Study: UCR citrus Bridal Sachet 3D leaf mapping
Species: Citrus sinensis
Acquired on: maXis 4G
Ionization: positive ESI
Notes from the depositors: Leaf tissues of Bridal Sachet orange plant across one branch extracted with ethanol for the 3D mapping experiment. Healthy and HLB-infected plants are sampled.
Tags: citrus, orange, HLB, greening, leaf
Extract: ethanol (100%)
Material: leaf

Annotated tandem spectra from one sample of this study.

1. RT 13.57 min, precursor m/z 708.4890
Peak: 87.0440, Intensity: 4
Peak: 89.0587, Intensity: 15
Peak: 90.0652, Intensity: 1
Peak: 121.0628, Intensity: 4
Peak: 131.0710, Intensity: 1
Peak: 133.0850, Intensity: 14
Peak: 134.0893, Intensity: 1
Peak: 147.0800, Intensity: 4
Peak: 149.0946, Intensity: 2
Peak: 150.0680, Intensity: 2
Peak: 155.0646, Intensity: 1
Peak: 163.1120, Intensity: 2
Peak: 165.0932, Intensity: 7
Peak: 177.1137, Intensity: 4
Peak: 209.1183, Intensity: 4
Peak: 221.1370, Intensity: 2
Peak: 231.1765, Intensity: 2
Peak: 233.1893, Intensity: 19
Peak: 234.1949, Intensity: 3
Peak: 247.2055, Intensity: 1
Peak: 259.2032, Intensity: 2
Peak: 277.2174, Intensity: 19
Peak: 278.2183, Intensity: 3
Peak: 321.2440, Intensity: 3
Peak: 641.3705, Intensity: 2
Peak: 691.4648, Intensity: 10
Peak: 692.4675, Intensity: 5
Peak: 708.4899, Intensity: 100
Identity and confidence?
Ion formula C36H70NO12+; adduct and structure open. Confidence 0.99.
Fragment ions: 87.0440: C4H7O2+; 89.0587: C4H9O2+; 121.0628: C8H9O+; 131.0710: C6H11O3+; 133.0850: C6H13O3+; 147.0800: C10H11O+; 149.0946: C10H13O+; 163.1120: C11H15O+; 221.1370: C10H21O5+; 247.2055: C17H27O+; 259.2032: C18H27O+; 277.2174: C18H29O2+; 691.4648: C36H67O12+; 708.4899: precursor

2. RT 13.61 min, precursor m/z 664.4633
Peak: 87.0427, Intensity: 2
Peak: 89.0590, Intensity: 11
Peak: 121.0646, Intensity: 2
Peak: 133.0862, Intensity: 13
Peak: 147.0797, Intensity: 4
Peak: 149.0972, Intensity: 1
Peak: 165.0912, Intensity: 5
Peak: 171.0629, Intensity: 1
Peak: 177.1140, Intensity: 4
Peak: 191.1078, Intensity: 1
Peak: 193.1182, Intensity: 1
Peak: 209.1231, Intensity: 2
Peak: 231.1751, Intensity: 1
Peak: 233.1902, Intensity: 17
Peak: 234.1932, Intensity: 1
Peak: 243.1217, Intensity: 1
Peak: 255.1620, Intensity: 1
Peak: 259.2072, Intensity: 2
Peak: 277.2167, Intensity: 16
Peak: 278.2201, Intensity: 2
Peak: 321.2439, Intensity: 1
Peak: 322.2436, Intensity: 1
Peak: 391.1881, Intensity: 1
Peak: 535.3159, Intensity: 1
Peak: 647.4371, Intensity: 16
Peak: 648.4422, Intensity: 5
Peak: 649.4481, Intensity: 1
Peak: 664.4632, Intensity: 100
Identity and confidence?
Ion formula C34H66NO11+; adduct and structure open. Confidence 0.99.
Fragment ions: 87.0427: C4H7O2+; 89.0590: C4H9O2+; 121.0646: C8H9O+; 133.0862: C6H13O3+; 147.0797: C10H11O+; 165.0912: C10H13O2+; 171.0629: C8H11O4+; 191.1078: C12H15O2+; 231.1751: C16H23O+; 243.1217: C12H19O5+; 259.2072: C18H27O+; 277.2167: C18H29O2+; 647.4371: C34H63O11+; 664.4632: precursor

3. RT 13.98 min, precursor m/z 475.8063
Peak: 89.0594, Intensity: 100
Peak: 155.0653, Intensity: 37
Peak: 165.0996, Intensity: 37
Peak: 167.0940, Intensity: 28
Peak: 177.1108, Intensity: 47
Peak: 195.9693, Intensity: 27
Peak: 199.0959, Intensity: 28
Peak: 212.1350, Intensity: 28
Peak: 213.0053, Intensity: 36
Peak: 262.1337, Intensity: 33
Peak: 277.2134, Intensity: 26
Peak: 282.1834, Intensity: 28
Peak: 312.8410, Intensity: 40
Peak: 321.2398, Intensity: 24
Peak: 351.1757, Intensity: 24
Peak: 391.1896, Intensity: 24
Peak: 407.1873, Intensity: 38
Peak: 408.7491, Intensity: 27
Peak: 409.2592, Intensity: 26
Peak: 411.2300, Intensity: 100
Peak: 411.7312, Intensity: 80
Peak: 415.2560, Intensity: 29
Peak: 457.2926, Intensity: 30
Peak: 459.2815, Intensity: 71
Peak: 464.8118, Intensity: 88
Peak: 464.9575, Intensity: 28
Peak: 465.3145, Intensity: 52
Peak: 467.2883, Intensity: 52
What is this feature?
No confident match or formula.

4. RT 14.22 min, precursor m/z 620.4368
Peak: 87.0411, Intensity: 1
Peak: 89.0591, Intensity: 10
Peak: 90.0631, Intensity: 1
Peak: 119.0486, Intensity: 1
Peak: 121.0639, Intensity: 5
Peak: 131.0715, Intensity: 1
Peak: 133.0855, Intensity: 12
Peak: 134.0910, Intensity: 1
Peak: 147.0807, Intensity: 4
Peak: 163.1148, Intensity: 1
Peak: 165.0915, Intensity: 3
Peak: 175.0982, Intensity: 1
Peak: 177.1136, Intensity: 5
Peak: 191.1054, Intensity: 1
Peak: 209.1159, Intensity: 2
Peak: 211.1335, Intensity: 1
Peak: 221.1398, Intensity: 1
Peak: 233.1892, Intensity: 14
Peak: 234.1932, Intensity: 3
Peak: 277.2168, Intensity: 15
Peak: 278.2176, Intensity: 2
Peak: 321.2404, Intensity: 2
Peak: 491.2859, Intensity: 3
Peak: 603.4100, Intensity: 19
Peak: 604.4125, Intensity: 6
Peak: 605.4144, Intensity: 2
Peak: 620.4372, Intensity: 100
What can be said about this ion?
Ion formula C32H62NO10+; adduct and structure open. Confidence 0.99.
Fragment ions: 89.0591: C4H9O2+; 119.0486: C8H7O+; 121.0639: C8H9O+; 133.0855: C6H13O3+; 147.0807: C10H11O+; 165.0915: C10H13O2+; 191.1054: C12H15O2+; 209.1159: C12H17O3+; 211.1335: C12H19O3+; 277.2168: C18H29O2+; 321.2404: C20H33O3+; 491.2859: C24H43O10+; 603.4100: C32H59O10+; 620.4372: precursor

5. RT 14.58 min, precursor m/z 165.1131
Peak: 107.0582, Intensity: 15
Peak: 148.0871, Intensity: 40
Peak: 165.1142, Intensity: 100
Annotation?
Ion C8H13N4+, likely [M+H]+ of C8H12N4; structure open. Confidence 0.94.
Fragment ions: 148.0871: C8H10N3+; 165.1142: precursor
Candidates for C8H12N4 [M+H]+, with the chance of each: N'-(4-hydrazinylphenyl)ethanimidamide, CC(N)=Nc1ccc(NN)cc1 (11%); not listed (89%)
